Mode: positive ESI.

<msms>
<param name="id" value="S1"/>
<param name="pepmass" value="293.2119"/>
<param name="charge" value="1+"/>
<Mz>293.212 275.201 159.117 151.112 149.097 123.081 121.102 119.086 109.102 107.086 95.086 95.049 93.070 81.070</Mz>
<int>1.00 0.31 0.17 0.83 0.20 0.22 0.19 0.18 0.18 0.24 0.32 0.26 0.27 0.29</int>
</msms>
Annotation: Composition C18H29O3+; not identified further. Estimated probability 1.00. tR 5.2 min.

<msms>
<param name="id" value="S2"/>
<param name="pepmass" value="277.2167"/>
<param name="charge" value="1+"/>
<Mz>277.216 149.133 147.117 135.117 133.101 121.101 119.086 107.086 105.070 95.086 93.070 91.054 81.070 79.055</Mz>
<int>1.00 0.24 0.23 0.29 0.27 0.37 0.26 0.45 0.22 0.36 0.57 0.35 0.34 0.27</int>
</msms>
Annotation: Composition C18H29O2+; not identified further. Estimated probability 1.00. tR 5.2 min.

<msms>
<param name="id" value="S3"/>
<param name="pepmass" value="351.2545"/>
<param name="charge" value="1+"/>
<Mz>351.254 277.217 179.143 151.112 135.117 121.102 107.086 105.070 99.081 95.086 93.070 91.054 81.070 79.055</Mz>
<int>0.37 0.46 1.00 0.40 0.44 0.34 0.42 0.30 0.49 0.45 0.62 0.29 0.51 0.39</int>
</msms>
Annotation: Level 3: related to FA 18:3;O, with +C3H4O (+56.0262 Da). That gives C21H34O4 ([M+H]+). The scaffold is a hypothesis. tR 5.6 min.

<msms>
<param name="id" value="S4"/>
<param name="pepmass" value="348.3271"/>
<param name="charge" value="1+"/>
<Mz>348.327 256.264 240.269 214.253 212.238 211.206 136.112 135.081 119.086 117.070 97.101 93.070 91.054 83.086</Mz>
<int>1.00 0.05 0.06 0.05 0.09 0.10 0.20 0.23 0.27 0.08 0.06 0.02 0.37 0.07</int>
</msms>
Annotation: Composition C23H42NO+; not identified further. Likely class: Benzene and substituted derivatives. Estimated probability 0.99. tR 5.4 min.

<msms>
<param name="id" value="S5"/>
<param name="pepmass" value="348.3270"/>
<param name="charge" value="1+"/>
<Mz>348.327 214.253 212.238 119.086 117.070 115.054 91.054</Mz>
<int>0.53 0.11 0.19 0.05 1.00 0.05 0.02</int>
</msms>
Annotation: Composition C23H42NO+; not identified further. Likely class: Benzene and substituted derivatives. Estimated probability 1.00. tR 5.5 min.

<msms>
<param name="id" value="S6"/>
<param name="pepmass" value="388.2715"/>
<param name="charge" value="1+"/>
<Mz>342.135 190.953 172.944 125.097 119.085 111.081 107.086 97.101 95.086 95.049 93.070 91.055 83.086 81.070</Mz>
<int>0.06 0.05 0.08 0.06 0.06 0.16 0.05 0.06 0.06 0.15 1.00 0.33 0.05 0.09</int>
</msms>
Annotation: Composition C20H38NO6+; not identified further. Estimated probability 0.91. tR 5.3 min.

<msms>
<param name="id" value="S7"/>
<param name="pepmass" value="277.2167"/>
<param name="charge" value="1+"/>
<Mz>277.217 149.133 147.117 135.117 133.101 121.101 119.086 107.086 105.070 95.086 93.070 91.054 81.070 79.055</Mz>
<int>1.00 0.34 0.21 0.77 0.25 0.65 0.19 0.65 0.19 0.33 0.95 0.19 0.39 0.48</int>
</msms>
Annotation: Composition C18H29O2+; not identified further. Estimated probability 1.00. tR 5.6 min.

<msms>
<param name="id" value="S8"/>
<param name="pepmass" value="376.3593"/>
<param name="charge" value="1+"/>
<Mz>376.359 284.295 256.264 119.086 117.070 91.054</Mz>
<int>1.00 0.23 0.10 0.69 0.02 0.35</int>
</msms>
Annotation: Composition C25H46NO+; not identified further. Likely class: Benzene and substituted derivatives. Estimated probability 0.92. tR 5.3 min.

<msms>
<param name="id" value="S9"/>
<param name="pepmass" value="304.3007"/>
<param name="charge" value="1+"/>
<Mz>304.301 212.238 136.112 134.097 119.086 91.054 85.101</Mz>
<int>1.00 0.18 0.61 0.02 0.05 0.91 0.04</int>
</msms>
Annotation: Composition C21H38N+; not identified further. Likely class: Benzene and substituted derivatives. Estimated probability 1.00. tR 5.6 min.

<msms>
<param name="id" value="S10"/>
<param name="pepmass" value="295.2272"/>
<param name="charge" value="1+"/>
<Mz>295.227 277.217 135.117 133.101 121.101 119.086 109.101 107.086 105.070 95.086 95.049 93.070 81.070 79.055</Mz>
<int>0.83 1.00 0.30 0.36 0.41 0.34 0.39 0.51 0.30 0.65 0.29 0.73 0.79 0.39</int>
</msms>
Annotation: Composition C18H31O3+; not identified further. Estimated probability 1.00. tR 5.3 min.

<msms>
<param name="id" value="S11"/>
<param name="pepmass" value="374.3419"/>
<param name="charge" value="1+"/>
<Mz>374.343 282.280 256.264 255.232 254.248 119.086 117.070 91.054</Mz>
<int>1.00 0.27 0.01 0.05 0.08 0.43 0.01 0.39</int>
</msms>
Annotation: Ion C25H44NO+, likely [M+H]+ of C25H43NO; structure open. Estimated probability 0.80. tR 5.5 min.
Chance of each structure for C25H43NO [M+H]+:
  CCCCCCCCCCCCCCCC(=O)NC(C)Cc1ccccc1 (in silico): 0.18
  CCCCCCCCCCCCCCCC(=O)NCC(C)c1ccccc1 (in silico): 0.03
  not listed: 0.79

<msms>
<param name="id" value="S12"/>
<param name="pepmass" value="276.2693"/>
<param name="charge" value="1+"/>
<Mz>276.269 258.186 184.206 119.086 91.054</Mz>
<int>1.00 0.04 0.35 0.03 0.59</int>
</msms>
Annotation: Composition C19H34N+; not identified further. Likely class: Benzene and substituted derivatives. Estimated probability 1.00. tR 5.2 min.

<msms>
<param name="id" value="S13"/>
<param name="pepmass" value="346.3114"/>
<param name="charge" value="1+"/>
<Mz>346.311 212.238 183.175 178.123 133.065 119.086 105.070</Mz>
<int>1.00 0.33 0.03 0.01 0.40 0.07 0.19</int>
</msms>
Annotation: Ion C23H40NO+, likely [M]+ of C23H40NO; structure open. Estimated probability 0.78. tR 5.5 min.
Chance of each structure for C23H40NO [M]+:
  CCCCCCCCCCCC[N+](C)(C)Cc1ccc(C(C)=O)cc1 (in silico): 0.18
  not listed: 0.82

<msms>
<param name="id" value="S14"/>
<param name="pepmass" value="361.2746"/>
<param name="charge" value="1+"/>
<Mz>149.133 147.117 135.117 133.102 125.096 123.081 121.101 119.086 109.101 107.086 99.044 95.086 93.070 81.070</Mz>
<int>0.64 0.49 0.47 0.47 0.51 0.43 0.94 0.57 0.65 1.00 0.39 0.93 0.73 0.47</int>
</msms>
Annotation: Composition C23H37O3+; not identified further. Estimated probability 0.99. tR 5.4 min.

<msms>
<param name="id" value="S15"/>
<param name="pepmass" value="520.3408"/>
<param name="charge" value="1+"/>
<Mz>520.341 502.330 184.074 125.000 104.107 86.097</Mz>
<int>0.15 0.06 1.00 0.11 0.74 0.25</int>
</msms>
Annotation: Fragments are those of a lysophosphatidylcholine. Mass fits LPC 18:2, C26H50NO7P, as [M+H]+. tR 5.6 min.

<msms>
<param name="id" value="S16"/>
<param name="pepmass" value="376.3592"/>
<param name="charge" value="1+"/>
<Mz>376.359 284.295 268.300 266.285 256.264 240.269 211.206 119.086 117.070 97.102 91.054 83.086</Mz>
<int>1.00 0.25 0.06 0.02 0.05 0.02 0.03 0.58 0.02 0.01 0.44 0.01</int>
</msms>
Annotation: Composition C25H46NO+; not identified further. Likely class: Benzene and substituted derivatives. Estimated probability 0.92. tR 5.6 min.

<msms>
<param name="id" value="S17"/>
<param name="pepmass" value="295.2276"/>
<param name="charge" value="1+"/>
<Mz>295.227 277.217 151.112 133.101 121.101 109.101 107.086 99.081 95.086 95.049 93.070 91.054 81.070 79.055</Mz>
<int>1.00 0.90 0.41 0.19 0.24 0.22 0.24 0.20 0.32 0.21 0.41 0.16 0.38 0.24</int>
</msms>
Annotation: Composition C18H31O3+; not identified further. Estimated probability 1.00. tR 5.2 min.

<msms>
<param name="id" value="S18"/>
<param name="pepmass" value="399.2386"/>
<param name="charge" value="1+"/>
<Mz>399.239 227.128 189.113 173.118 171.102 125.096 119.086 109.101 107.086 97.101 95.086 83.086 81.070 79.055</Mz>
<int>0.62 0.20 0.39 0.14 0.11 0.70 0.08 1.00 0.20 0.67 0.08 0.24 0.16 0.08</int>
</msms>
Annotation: Composition C21H35O7+; not identified further. May be an in-source fragment. Estimated probability 0.94. tR 5.5 min.

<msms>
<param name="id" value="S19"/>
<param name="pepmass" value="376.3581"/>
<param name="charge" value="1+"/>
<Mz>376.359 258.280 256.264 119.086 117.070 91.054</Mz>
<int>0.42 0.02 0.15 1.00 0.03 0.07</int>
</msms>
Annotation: Ion C25H46NO+, likely [M]+ of C25H46NO; structure open. Likely class: Benzene and substituted derivatives. Estimated probability 0.76. tR 5.2 min.
Chance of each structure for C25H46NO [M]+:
  CCc1ccc(C[N+](C)(C)CCCCCCCCCCCCCCO)cc1 (in silico): 0.15
  not listed: 0.85

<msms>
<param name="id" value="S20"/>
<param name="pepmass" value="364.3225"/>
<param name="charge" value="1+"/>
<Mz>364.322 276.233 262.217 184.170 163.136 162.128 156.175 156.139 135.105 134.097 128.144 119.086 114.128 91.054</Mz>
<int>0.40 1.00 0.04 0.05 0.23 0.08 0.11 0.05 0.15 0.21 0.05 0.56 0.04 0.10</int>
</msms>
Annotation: Composition C23H42NO2+; not identified further. Estimated probability 0.95. tR 5.1 min.

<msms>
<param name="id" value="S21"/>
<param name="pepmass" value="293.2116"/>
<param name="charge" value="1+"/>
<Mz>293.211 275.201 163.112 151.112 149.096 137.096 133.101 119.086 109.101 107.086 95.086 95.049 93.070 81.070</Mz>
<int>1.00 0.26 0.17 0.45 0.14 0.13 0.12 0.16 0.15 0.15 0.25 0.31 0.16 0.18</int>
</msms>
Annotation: Composition C18H29O3+; not identified further. Estimated probability 1.00. tR 5.4 min.

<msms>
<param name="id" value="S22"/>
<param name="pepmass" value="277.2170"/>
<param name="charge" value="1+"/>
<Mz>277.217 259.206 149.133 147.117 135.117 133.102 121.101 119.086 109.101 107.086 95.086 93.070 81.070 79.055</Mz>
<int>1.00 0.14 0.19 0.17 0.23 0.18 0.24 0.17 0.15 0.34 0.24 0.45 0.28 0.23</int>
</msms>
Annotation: Composition C18H29O2+; not identified further. Estimated probability 1.00. tR 5.3 min.

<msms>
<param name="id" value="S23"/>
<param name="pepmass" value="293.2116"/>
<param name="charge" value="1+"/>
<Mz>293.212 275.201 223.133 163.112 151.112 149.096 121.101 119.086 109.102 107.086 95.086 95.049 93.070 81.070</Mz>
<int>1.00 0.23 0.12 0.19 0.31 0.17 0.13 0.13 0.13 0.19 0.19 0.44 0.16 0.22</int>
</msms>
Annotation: Composition C18H29O3+; not identified further. Estimated probability 1.00. tR 5.6 min.

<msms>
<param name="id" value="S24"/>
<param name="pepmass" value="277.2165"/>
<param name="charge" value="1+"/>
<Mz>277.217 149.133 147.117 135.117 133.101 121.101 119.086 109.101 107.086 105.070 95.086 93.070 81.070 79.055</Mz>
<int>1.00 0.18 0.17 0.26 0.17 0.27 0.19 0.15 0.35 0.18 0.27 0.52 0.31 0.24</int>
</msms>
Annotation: Composition C18H29O2+; not identified further. Estimated probability 1.00. tR 5.4 min.

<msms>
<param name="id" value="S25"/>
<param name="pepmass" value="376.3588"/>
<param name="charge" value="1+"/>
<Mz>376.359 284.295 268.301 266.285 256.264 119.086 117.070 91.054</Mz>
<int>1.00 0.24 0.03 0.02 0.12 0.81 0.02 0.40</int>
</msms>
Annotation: Composition C25H46NO+; not identified further. Likely class: Benzene and substituted derivatives. Estimated probability 0.92. tR 5.4 min.

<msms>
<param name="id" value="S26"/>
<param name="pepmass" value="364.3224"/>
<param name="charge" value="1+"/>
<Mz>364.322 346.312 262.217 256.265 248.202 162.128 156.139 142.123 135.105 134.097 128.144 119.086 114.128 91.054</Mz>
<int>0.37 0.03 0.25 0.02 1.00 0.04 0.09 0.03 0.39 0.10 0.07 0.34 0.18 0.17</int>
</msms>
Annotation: Tentative composition C23H42NO2+. Estimated probability 0.52. tR 5.2 min.

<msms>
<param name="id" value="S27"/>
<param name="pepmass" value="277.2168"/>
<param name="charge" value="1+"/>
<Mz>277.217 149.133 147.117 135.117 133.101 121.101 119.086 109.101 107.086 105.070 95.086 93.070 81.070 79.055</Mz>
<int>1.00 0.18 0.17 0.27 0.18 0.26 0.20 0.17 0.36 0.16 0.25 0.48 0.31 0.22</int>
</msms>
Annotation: Composition C18H29O2+; not identified further. Estimated probability 1.00. tR 5.1 min.

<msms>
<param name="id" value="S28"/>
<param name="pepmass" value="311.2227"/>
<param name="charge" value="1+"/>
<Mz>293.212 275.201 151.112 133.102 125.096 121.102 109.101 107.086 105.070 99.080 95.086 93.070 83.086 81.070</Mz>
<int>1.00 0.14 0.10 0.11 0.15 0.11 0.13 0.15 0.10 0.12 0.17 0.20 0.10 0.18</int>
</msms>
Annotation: Composition C18H31O4+; not identified further. Estimated probability 1.00. tR 5.6 min.

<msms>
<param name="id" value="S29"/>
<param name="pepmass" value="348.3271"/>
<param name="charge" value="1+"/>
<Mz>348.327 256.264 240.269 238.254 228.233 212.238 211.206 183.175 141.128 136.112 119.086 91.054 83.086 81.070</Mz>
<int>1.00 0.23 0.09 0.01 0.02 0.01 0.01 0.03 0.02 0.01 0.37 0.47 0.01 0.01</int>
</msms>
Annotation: Composition C23H42NO+; not identified further. Likely class: Benzene and substituted derivatives. Estimated probability 0.99. tR 5.1 min.

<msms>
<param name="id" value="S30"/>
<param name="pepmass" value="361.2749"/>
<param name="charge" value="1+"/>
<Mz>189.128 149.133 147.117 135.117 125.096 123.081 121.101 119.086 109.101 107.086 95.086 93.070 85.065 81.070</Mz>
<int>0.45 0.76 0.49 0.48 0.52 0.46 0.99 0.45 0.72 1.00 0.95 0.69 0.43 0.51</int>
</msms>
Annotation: Composition C23H37O3+; not identified further. Estimated probability 0.99. tR 5.6 min.

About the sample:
Source given for the study: Homo sapiens
MS platform: Q Exactive
Material: surface swab
Extract: ethanol
Setting: house
Study: Homechem LCMS data
